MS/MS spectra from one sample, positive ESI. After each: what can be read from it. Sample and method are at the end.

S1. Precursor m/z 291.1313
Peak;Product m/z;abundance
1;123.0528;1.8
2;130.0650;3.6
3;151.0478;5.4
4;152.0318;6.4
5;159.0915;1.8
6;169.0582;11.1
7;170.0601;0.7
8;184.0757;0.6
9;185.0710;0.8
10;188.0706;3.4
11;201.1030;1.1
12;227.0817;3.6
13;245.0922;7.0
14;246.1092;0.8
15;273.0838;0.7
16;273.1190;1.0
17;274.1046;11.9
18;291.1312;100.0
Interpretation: Likely formula C13H20N2O4 ([M+Na]+, ion C13H20N2NaO4+). Class: Carboxylic acids and derivatives. tR 10.4 min.
Annotated peaks: 123.0528 C4H8N2NaO+; 130.0650 C9H8N+; 151.0478 C5H8N2NaO2+; 152.0318 C5H7NNaO3+; 159.0915 C10H11N2+; 169.0582 C5H10N2NaO3+; 184.0757 C12H10NO+; 185.0710 C11H9N2O+; 188.0706 C11H10NO2+; 201.1030 C12H13N2O+ (CH7NaO3 lost); 246.1092 C12H17NNaO3+ (CH3NO lost); 274.1046 C13H17NNaO4+ (NH3 lost); 291.1312 precursor

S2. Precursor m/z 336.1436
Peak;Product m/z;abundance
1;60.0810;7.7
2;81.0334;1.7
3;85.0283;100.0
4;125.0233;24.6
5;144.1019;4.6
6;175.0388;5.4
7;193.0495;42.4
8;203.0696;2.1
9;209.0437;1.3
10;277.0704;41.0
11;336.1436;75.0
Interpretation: Ion formula C17H22NO6+; adduct and structure open. tR 10.5 min.
Annotated peaks: 60.0810 C3H10N+; 85.0283 C4H5O2+; 125.0233 C6H5O3+; 144.1019 C7H14NO2+; 175.0388 C10H7O3+; 193.0495 C10H9O4+; 277.0704 C14H13O6+ (C3H9N lost); 336.1436 precursor

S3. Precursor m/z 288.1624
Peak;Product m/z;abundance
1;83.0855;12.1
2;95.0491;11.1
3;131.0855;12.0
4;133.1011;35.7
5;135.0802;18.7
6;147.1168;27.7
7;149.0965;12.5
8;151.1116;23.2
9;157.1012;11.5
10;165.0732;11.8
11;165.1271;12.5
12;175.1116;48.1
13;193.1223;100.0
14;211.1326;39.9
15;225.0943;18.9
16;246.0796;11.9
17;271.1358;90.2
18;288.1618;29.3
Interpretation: Formula only (level 4): ion C14H26NO3S+; adduct uncertain. tR 10.4 min.
Annotated peaks: 83.0855 C6H11+; 95.0491 C6H7O+; 131.0855 C10H11+; 133.1011 C10H13+; 135.0802 C9H11O+; 147.1168 C11H15+; 149.0965 C10H13O+; 151.1116 C10H15O+; 157.1012 C12H13+; 165.1271 C11H17O+; 175.1116 C12H15O+; 193.1223 C12H17O2+ (C2H9NOS lost); 211.1326 C12H19O3+ (C2H7NS lost); 225.0943 C12H17O2S+ (C2H9NO lost); 271.1358 C14H23O3S+ (NH3 lost); 288.1618 precursor

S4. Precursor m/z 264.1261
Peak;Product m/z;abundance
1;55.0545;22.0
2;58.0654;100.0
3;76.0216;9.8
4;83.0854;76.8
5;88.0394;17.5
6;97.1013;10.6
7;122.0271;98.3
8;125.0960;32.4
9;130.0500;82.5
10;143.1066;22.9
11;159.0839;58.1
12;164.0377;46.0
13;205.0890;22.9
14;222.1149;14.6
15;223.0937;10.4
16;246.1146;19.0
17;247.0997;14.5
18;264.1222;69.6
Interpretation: Unknown. tR 10.5 min.

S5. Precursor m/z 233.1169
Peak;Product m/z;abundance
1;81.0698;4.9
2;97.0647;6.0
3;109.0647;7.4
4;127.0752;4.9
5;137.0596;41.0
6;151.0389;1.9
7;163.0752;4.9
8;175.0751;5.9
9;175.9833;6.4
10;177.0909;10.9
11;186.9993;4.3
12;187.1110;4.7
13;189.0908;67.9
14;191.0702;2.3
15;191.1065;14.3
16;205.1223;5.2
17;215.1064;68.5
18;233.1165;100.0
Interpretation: Ion formula C14H17O3+; adduct and structure open. tR 10.6 min.
Annotated peaks: 81.0698 C6H9+; 97.0647 C6H9O+; 109.0647 C7H9O+; 127.0752 C7H11O2+; 137.0596 C8H9O2+ (C6H8O lost); 163.0752 C10H11O2+ (C4H6O lost); 175.0751 C11H11O2+ (C3H6O lost); 177.0909 C11H13O2+ (C3H4O lost); 187.1110 C13H15O+ (CH2O2 lost); 189.0908 C12H13O2+ (C2H4O lost); 191.1065 C12H15O2+ (C2H2O lost); 205.1223 C13H17O2+ (CO lost); 215.1064 C14H15O2+ (H2O lost); 233.1165 precursor

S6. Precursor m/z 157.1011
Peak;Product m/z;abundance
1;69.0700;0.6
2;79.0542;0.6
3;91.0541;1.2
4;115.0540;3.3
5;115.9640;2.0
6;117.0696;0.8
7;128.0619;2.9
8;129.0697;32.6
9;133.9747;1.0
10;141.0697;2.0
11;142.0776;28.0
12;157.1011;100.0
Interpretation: Ion formula C12H13+; adduct and structure open. tR 10.4 min.
Annotated peaks: 115.0540 C9H7+ (C3H6 lost); 129.0697 C10H9+ (C2H4 lost); 141.0697 C11H9+ (CH4 lost); 142.0776 C11H10+•; 157.1011 precursor

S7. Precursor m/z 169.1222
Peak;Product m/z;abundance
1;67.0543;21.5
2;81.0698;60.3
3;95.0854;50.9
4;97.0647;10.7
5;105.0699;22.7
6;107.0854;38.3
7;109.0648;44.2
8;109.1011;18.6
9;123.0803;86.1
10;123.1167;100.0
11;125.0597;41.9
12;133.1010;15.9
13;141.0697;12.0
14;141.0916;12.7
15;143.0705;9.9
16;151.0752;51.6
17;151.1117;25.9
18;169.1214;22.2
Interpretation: Ion formula C10H17O2+; adduct and structure open. Possibly formed in the source. tR 10.4 min.
Annotated peaks: 67.0543 C5H7+; 81.0698 C6H9+ (C4H8O2 lost); 95.0854 C7H11+ (C3H6O2 lost); 97.0647 C6H9O+ (C4H8O lost); 105.0699 C8H9+ (C2H8O2 lost); 107.0854 C8H11+ (C2H6O2 lost); 109.0648 C7H9O+ (C3H8O lost); 109.1011 C8H13+ (C2H4O2 lost); 123.0803 C8H11O+ (C2H6O lost); 123.1167 C9H15+ (CH2O2 lost); 125.0597 C7H9O2+ (C3H8 lost); 133.1010 C10H13+ (2 H2O lost); 141.0916 C8H13O2+ (C2H4 lost); 151.1117 C10H15O+ (H2O lost); 169.1214 precursor

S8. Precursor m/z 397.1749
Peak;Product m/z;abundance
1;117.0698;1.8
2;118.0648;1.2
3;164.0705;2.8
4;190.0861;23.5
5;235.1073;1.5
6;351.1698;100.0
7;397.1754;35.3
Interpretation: Benazeprilat, O=C(O)CN1C(=O)C(NC(CCc2ccccc2)C(=O)O)CCc2ccccc21 or a close isomer (C22H24N2O5, [M+H]+). Class: Carboxylic acids and derivatives. tR 10.6 min.
Annotated peaks: 190.0861 C11H12NO2+; 351.1698 C21H23N2O3+ (CH2O2 lost); 397.1754 precursor
Structure candidates for C22H24N2O5 [M+H]+, most likely first: Benazeprilat, O=C(O)CN1C(=O)C(NC(CCc2ccccc2)C(=O)O)CCc2ccccc21 0.97; not listed 0.03

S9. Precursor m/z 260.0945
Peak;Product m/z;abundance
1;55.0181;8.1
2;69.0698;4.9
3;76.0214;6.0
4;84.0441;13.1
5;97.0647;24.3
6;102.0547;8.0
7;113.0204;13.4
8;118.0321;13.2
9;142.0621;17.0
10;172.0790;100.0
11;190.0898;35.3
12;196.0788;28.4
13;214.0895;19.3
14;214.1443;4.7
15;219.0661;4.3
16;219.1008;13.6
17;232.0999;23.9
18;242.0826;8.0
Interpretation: No annotation. tR 10.6 min.

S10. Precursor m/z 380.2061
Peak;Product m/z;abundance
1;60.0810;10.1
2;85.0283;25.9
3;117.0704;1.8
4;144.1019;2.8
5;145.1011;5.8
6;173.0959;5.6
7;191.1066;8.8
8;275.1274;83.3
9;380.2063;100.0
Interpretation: Ion formula C20H30NO6+; adduct and structure open. Class: Fatty Acyls. tR 10.5 min.
Annotated peaks: 60.0810 C3H10N+; 85.0283 C4H5O2+; 145.1011 C11H13+; 173.0959 C12H13O+; 191.1066 C12H15O2+; 275.1274 C16H19O4+; 380.2063 precursor

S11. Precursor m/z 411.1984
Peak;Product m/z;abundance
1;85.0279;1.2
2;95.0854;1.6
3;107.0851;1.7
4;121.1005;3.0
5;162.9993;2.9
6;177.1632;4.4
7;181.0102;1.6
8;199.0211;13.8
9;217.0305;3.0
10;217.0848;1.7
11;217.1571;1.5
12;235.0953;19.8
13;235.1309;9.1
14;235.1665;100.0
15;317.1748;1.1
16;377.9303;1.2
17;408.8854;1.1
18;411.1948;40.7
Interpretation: Likely formula C19H32O8 ([M+Na]+, ion C19H32NaO8+). tR 10.5 min.
Annotated peaks: 177.1632 C13H21+; 199.0211 C6H8NaO6+; 235.1309 C12H20NaO3+; 235.1665 C13H24NaO2+; 411.1948 precursor

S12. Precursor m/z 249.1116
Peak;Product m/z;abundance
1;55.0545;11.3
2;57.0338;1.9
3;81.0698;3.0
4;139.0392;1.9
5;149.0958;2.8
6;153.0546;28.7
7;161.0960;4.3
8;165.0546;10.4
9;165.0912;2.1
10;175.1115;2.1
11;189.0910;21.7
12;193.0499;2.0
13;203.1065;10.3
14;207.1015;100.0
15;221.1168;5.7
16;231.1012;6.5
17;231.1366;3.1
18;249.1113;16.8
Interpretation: Ion formula C14H17O4+; adduct and structure open. tR 10.6 min.
Annotated peaks: 55.0545 C4H7+; 153.0546 C8H9O3+ (C6H8O lost); 161.0960 C11H13O+ (C3H4O3 lost); 165.0546 C9H9O3+ (C5H8O lost); 189.0910 C12H13O2+ (C2H4O2 lost); 203.1065 C13H15O2+ (CH2O2 lost); 207.1015 C12H15O3+ (C2H2O lost); 221.1168 C13H17O3+ (CO lost); 231.1012 C14H15O3+ (H2O lost); 249.1113 precursor

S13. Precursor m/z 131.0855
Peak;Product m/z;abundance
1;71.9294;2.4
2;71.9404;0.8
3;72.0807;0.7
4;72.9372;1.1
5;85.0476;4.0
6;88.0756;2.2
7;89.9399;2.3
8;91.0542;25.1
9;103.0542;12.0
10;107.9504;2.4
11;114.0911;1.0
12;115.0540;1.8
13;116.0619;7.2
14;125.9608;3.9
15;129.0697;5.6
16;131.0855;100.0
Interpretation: Ion formula C10H11+; adduct and structure open. tR 10.4 min.
Annotated peaks: 91.0542 C7H7+ (C3H4 lost); 103.0542 C8H7+ (C2H4 lost); 115.0540 C9H7+ (CH4 lost); 116.0619 C9H8+•; 131.0855 precursor

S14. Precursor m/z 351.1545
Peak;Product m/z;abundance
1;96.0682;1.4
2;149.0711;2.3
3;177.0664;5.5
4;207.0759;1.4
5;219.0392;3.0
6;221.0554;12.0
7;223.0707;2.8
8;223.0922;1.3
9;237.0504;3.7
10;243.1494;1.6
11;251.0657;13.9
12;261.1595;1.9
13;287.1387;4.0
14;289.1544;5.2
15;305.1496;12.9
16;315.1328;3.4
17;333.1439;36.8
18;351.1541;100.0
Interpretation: Ion formula C17H23N2O6+; adduct and structure open. tR 10.6 min.
Annotated peaks: 149.0711 C8H9N2O+; 177.0664 C9H9N2O2+; 219.0392 C10H7N2O4+; 221.0554 C10H9N2O4+; 223.0707 C10H11N2O4+; 237.0504 C10H9N2O5+; 243.1494 C15H19N2O+; 251.0657 C11H11N2O5+; 261.1595 C15H21N2O2+ (C2H2O4 lost); 287.1387 C16H19N2O3+ (CH2O2 + H2O lost); 289.1544 C16H21N2O3+ (CH2O3 lost); 305.1496 C16H21N2O4+ (CH2O2 lost); 315.1328 C17H19N2O4+ (2 H2O lost); 333.1439 C17H21N2O5+ (H2O lost); 351.1541 precursor

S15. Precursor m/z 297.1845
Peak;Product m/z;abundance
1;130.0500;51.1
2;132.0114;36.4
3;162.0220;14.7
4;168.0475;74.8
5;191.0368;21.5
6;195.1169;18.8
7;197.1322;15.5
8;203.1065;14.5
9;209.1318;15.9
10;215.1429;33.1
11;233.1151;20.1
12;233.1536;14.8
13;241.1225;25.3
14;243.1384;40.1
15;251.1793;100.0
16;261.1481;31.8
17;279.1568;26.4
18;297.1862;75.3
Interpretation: Ion formula C20H25O2+; adduct and structure open. tR 10.4 min.
Annotated peaks: 195.1169 C15H15+; 197.1322 C15H17+; 203.1065 C13H15O2+ (C7H10 lost); 209.1318 C16H17+ (C4H8O2 lost); 215.1429 C15H19O+ (C5H6O lost); 233.1536 C15H21O2+ (C5H4 lost); 241.1225 C16H17O2+ (C4H8 lost); 243.1384 C16H19O2+ (C4H6 lost); 251.1793 C19H23+ (CH2O2 lost); 297.1862 precursor
Structure candidates, most likely first: C=C(C)c1ccc2c(c1)C=CC1C(C)(C(=O)O)CCCC21C as [M+H]+ 0.07; 15-Hydroxy-6-en-dehydroabietic acid, CC(C)(O)c1ccc2c(c1)C=CC1C(C)(C(=O)O)CCCC21C as [M+H-H2O]+ 0.05; not listed 0.88

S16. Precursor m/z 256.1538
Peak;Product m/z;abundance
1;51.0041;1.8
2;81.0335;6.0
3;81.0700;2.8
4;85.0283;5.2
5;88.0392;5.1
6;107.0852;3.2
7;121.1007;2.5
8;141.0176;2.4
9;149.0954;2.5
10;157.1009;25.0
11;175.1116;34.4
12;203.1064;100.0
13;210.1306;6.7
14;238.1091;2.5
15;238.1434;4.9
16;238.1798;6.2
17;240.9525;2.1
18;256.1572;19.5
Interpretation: Likely formula C13H18O4 ([M+NH4]+, ion C13H22NO4+). tR 10.4 min.
Annotated peaks: 81.0335 C5H5O+; 85.0283 C4H5O2+; 157.1009 C12H13+ (CH9NO4 lost); 175.1116 C12H15O+ (CH7NO3 lost); 203.1064 C13H15O2+ (2 H2O + NH3 lost); 238.1434 C13H20NO3+ (H2O lost); 256.1572 precursor

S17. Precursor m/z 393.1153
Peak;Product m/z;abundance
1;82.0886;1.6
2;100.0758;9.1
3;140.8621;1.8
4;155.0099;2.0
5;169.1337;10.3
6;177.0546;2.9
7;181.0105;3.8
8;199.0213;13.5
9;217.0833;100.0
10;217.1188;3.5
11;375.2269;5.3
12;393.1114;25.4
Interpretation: Likely formula C17H22O9 ([M+Na]+, ion C17H22NaO9+). tR 10.4 min.
Annotated peaks: 199.0213 C6H8NaO6+; 217.0833 C11H14NaO3+; 393.1114 precursor

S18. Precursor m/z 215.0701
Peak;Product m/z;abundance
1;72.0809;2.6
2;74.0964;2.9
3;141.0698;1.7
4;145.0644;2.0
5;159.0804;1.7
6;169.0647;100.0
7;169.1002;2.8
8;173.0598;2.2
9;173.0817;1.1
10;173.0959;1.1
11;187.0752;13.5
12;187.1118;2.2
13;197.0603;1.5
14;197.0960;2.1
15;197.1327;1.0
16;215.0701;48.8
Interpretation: Ion formula C13H11O3+; adduct and structure open. tR 10.5 min.
Annotated peaks: 169.0647 C12H9O+ (CH2O2 lost); 187.0752 C12H11O2+ (CO lost); 215.0701 precursor

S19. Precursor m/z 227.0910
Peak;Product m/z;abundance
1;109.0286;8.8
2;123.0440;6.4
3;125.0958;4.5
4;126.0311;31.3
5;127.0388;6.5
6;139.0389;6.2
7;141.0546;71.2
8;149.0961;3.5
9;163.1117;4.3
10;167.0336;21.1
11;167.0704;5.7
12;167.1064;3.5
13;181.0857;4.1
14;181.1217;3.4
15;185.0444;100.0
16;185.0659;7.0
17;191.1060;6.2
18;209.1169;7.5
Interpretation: Likely formula C11H14O5 ([M+H]+, ion C11H15O5+). Class: Benzene and substituted derivatives. tR 10.4 min.
Annotated peaks: 109.0286 C6H5O2+; 123.0440 C7H7O2+; 125.0958 C8H13O+; 126.0311 C6H6O3+•; 127.0388 C6H7O3+; 139.0389 C7H7O3+ (C4H8O2 lost); 141.0546 C7H9O3+ (C4H6O2 lost); 167.0336 C8H7O4+ (C3H8O lost); 167.0704 C9H11O3+ (C2H4O2 lost); 181.0857 C10H13O3+ (CH2O2 lost); 185.0444 C8H9O5+ (C3H6 lost)

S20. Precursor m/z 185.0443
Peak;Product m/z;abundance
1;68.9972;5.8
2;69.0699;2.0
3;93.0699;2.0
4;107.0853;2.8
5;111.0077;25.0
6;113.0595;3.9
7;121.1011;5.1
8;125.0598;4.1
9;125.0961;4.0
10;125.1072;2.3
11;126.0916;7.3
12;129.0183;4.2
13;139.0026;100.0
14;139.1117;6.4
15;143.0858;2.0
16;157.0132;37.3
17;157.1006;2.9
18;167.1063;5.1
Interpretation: Ion formula C8H9O5+; adduct and structure open. tR 10.5 min.
Annotated peaks: 68.9972 C3HO2+; 111.0077 C5H3O3+ (C3H6O2 lost); 129.0183 C5H5O4+ (C3H4O lost); 157.0132 C6H5O5+ (C2H4 lost)
Structure candidates, most likely first: 3-ethoxycarbonylpent-2-enedioic acid, CCOC(=O)C(=CC(=O)O)CC(=O)O as [M+H-H2O]+ 0.25; ethyl 2-(2,5-dioxofuran-3-yl)acetate, CCOC(=O)CC1=CC(=O)OC1=O as [M+H]+ 0.18; Ethyl aconitate, CCOC(=O)C=C(CC(=O)O)C(=O)O as [M+H-H2O]+ 0.13; ethyl (2E)-2-(4-hydroxy-5-oxofuran-2-ylidene)acetate, CCOC(=O)C=C1C=C(O)C(=O)O1 as [M+H]+ 0.04; not listed 0.40

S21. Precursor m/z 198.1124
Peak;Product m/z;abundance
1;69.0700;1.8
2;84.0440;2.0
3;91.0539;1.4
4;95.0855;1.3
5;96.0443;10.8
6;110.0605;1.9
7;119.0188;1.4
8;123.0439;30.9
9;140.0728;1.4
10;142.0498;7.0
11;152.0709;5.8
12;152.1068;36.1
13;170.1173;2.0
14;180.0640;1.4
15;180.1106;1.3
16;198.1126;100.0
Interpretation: Ion formula C10H16NO3+; adduct and structure open. tR 10.6 min.
Annotated peaks: 69.0700 C5H9+; 84.0440 C4H6NO+; 96.0443 C5H6NO+; 110.0605 C6H8NO+ (C4H8O2 lost); 123.0439 C7H7O2+ (C3H9NO lost); 142.0498 C6H8NO3+ (C4H8 lost); 152.0709 C8H10NO2+ (C2H6O lost); 152.1068 C9H14NO+ (CH2O2 lost); 170.1173 C9H16NO2+ (CO lost); 198.1126 precursor

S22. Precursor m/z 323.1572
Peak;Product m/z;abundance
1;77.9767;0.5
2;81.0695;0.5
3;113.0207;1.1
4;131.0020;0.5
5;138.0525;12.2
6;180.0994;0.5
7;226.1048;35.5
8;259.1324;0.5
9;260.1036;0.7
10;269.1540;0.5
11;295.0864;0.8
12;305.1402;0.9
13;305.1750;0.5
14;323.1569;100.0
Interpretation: Likely formula C14H24N2O5 ([M+Na]+, ion C14H24N2NaO5+). Class: Carboxylic acids and derivatives. tR 10.4 min.
Annotated peaks: 138.0525 C5H9NNaO2+; 226.1048 C9H17NNaO4+ (C5H7NO lost); 323.1569 precursor

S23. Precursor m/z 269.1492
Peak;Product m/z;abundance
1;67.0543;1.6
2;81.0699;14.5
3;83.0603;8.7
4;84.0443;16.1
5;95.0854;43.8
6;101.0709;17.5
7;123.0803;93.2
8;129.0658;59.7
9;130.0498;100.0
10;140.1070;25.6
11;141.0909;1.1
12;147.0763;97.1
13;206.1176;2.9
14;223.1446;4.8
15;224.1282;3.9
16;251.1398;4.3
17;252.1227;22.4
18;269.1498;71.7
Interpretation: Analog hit: a known compound | CCCCC=CC(=O)NC(CCC(N)=O)C(=O)O | [M+H]+ | delta +12.0000 | +C. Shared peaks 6, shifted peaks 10. That gives C13H20N2O4 ([M+H]+). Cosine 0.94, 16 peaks. tR 10.4 min.
Annotated peaks: 67.0543 C5H7+; 81.0699 C6H9+; 83.0603 C4H7N2+; 84.0443 C4H6NO+; 95.0854 C7H11+; 101.0709 C4H9N2O+; 123.0803 C8H11O+; 129.0658 C5H9N2O2+; 130.0498 C5H8NO3+; 140.1070 C8H14NO+; 147.0763 C5H11N2O3+; 206.1176 C12H16NO2+ (CH5NO2 lost); 223.1446 C12H19N2O2+ (CH2O2 lost); 224.1282 C12H18NO3+ (CH3NO lost); 251.1398 C13H19N2O3+ (H2O lost); 252.1227 C13H18NO4+ (NH3 lost); 269.1498 precursor

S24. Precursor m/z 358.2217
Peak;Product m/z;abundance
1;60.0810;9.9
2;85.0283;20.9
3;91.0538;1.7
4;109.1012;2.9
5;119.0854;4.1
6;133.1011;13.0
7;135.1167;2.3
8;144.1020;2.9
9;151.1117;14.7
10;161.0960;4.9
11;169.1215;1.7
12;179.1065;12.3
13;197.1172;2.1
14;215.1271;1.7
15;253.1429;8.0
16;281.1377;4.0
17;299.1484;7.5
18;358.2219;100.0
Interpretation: Lipid: CAR 11:2;O2 (C18H31NO6, [M+H]+). tR 10.4 min.
Annotated peaks: 60.0810 C3H10N+; 85.0283 C4H5O2+; 91.0538 C7H7+; 109.1012 C8H13+; 119.0854 C9H11+; 133.1011 C10H13+; 135.1167 C10H15+; 144.1020 C7H14NO2+; 151.1117 C10H15O+; 161.0960 C11H13O+; 169.1215 C10H17O2+; 179.1065 C11H15O2+; 197.1172 C11H17O3+; 215.1271 C11H19O4+; 253.1429 C14H21O4+; 281.1377 C15H21O5+ (C3H11NO lost); 299.1484 C15H23O6+ (C3H9N lost); 358.2219 precursor

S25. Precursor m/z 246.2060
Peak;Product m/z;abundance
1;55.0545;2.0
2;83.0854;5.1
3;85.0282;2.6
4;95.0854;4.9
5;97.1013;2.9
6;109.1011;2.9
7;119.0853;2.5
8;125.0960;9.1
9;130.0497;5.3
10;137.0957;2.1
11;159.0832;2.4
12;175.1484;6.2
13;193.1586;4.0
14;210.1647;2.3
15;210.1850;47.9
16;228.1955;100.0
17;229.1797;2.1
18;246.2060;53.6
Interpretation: Likely formula C13H27NO3 ([M+H]+, ion C13H28NO3+). tR 10.4 min.
Annotated peaks: 83.0854 C6H11+; 95.0854 C7H11+; 125.0960 C8H13O+; 175.1484 C13H19+ (H9NO3 lost); 210.1850 C13H24NO+ (2 H2O lost); 228.1955 C13H26NO2+ (H2O lost); 246.2060 precursor

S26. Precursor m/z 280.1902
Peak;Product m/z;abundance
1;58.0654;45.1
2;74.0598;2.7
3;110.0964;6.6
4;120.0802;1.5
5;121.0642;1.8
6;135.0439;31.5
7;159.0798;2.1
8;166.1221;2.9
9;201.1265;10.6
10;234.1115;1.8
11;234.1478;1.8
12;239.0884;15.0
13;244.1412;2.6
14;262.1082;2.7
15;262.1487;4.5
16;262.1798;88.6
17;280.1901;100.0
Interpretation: Level 3: C16H25NO3 | [M+H]+ | Tramadol N-Oxide or isomer | C1CCCC(O)(c2cccc(OC)c2)C1C[N+](C)(C)[O-]. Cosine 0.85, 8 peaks. tR 10.4 min.
Annotated peaks: 58.0654 C3H8N+; 74.0598 C3H8NO+; 110.0964 C7H12N+; 121.0642 C8H9O+; 135.0439 C8H7O2+; 201.1265 C14H17O+ (C2H9NO2 lost); 262.1798 C16H24NO2+ (H2O lost); 280.1901 precursor

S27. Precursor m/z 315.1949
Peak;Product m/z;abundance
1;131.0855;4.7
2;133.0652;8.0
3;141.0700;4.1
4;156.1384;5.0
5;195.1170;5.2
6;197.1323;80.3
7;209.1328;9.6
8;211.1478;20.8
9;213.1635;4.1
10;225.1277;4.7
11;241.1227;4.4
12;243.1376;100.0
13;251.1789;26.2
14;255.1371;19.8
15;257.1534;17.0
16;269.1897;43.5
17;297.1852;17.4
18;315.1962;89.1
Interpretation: Ion formula C20H27O3+; adduct and structure open. tR 10.4 min.
Annotated peaks: 131.0855 C10H11+; 133.0652 C9H9O+; 141.0700 C11H9+; 195.1170 C15H15+; 197.1323 C15H17+; 209.1328 C16H17+; 211.1478 C16H19+; 213.1635 C16H21+; 225.1277 C16H17O+ (C4H10O2 lost); 241.1227 C16H17O2+ (C4H10O lost); 243.1376 C16H19O2+ (C4H8O lost); 251.1789 C19H23+ (CH2O2 + H2O lost); 255.1371 C17H19O2+ (C3H8O lost); 257.1534 C17H21O2+ (C3H6O lost); 269.1897 C19H25O+ (CH2O2 lost); 297.1852 C20H25O2+ (H2O lost); 315.1962 precursor

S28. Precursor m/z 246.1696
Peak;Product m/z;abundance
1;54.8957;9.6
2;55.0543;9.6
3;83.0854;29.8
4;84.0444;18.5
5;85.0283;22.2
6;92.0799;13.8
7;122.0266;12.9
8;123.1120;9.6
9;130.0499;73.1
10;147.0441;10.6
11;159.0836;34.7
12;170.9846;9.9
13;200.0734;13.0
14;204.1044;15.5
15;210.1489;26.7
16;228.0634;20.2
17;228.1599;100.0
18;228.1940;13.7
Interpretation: Ion formula C12H24NO4+; adduct and structure open. tR 10.5 min.
Annotated peaks: 55.0543 C4H7+; 83.0854 C6H11+; 84.0444 C4H6NO+; 85.0283 C4H5O2+; 130.0499 C5H8NO3+; 210.1489 C12H20NO2+ (2 H2O lost); 228.1599 C12H22NO3+ (H2O lost)

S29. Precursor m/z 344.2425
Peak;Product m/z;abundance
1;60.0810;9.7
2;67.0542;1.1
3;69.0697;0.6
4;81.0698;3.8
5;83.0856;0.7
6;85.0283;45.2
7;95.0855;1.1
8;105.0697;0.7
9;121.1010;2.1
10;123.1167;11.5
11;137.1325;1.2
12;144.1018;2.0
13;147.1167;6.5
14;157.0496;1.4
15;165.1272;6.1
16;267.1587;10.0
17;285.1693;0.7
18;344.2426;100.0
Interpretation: Fragments are those of a acylcarnitine. Mass fits CAR 11:1;O, C18H33NO5, as [M+H]+. Only the carbons, unsaturation and extra oxygens of the chain are known. tR 10.4 min.
Annotated peaks: 60.0810 C3H10N+; 81.0698 C6H9+; 85.0283 C4H5O2+; 121.1010 C9H13+; 123.1167 C9H15+; 144.1018 C7H14NO2+; 147.1167 C11H15+; 165.1272 C11H17O+; 267.1587 C15H23O4+ (C3H11NO lost); 344.2426 precursor

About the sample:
Species: Homo sapiens
Material: urine
Treatment: smokers
Method: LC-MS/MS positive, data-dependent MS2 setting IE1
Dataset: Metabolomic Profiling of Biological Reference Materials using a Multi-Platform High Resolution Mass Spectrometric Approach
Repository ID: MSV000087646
